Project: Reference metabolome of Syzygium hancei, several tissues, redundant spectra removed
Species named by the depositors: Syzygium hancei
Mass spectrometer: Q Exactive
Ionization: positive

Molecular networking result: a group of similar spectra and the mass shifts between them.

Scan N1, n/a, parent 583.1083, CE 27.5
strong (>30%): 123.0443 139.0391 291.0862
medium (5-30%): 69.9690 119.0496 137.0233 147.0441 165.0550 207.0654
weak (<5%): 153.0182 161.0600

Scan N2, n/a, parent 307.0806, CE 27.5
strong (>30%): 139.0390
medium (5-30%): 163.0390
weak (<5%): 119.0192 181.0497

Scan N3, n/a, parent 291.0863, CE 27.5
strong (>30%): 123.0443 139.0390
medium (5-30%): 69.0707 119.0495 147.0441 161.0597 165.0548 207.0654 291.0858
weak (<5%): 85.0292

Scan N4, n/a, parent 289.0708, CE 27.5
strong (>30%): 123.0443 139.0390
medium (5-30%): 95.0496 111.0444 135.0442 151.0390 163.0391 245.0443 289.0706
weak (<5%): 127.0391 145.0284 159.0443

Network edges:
N3 - N4: 2.0155 (+H2)
N1 - N3: 292.0220 (+C13H8O8)
N2 - N3: 15.9943 (+O)

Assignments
N3: Assigned ions: 207.0654 C11H11O4+, 165.0548 C9H9O3+, 161.0597 C10H9O2+, 147.0441 C9H7O2+, 139.0390 C7H7O3+, 123.0443 C7H7O2+. C15H14O6, seen as [M+H]+. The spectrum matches epicatechin, c1(O)ccc(C2Oc3cc(O)cc(O)c3CC2O)cc1O (MSI level 2). The spectrum does not separate it from 3`,4,4`,5,7-Pentahydroxyflavan (Oc1cc(O)c2c(c1)OC(c1ccc(O)c(O)c1)CC2O). Class: Phenylpropanoids and polyketides > Flavonoids.
N4: Fragment formulas: 163.0391 C9H7O3+, 151.0390 C8H7O3+, 139.0390 C7H7O3+, 135.0442 C8H7O2+, 123.0443 C7H7O2+, 111.0444 C6H7O2+. Level 3: related to the [M+H]+ ion of 3`,4,4`,5,7-Pentahydroxyflavan, Oc1cc(O)c2c(c1)OC(c1ccc(O)c(O)c1)CC2O, with -H2 (-2.0157 Da). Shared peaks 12, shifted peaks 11. Ion C15H13O6+, neutral C15H12O6. The scaffold is a hypothesis.
N1: Ion C28H23O14+; neutral C28H22O14, RDBE 18; structure open.
N2: Fragments: 181.0497 C9H9O4+, 163.0390 C9H7O3+, 139.0390 C7H7O3+. [M+H]+, C15H14O7, Oc1c(O)cc(C2Oc3cc(O)cc(O)c3CC2O)cc1O, Epigallocatechin [level 2]. (Flavonoids)
